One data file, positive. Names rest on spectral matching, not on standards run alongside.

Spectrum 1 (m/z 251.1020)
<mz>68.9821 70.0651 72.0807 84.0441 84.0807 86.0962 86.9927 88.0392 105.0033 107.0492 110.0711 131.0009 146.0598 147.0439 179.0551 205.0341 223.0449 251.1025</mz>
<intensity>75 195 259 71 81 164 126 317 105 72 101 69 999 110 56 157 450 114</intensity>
<assignment>"" "C4H8N+" "C4H10N+" "C4H6NO+" "C5H10N+" "" "" "C3H6NO2+" "" "C7H7O+" "" "" "C9H8NO+" "C9H7O2+" "" "" "" "C12H15N2O4+ precursor"</assignment>
Assignment: Ion formula C12H15N2O4+; adduct and structure open. Elutes at 97 s.

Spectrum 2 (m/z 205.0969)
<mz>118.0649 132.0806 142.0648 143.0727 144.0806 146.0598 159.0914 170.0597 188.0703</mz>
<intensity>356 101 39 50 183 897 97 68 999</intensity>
<assignment>"C8H8N+ (*c1c[nH]c2ccccc12)" "C9H10N+ (*Cc1c[nH]c2ccccc12)" "C10H8N+ loss of CH5NO2" "" "C10H10N+ loss of CH3NO2" "C9H8NO+ loss of C2H5NO" "C10H11N2+ tryptophan immonium" "C11H8NO+ loss of H2O + NH3" "C11H10NO2+ loss of NH3"</assignment>
Assignment: [M+H]+ of Tryptophan (C11H12N2O2); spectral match. NC(Cc1c[nH]c2ccccc12)C(=O)O. Elutes at 98 s.

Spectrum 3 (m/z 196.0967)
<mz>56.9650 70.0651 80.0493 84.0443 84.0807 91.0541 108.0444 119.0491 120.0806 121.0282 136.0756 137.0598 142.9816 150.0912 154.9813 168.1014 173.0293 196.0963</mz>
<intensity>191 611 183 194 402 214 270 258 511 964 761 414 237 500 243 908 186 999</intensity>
<assignment>"" "C4H8N+" "C5H6N+" "C4H6NO+" "C5H10N+" "C7H7+" "C6H6NO+ loss of C4H8O2" "C8H7O+ loss of C2H7NO2" "C8H10N+ loss of C2H4O3" "C7H5O2+ loss of C3H9NO" "C8H10NO+ loss of C2H4O2" "C8H9O2+ loss of C2H5NO" "" "C9H12NO+ loss of CH2O2" "" "C9H14NO2+ loss of CO" "" "C10H14NO3+ precursor"</assignment>
Assignment: Ion formula C10H14NO3+; adduct and structure open. Elutes at 99 s.

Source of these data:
Organism: Mus musculus
Mass spectrometer: Q Exactive
Preparation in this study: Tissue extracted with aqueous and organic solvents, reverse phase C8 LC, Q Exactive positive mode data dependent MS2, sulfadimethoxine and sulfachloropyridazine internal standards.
Sample: method: C8 reverse phase, positive mode, Q Exactive ddMS2; material: small intestine contents; treatment: uninfected control; time: 12 days post infection
Dataset: Mice GIMap Small-Intestine Positive
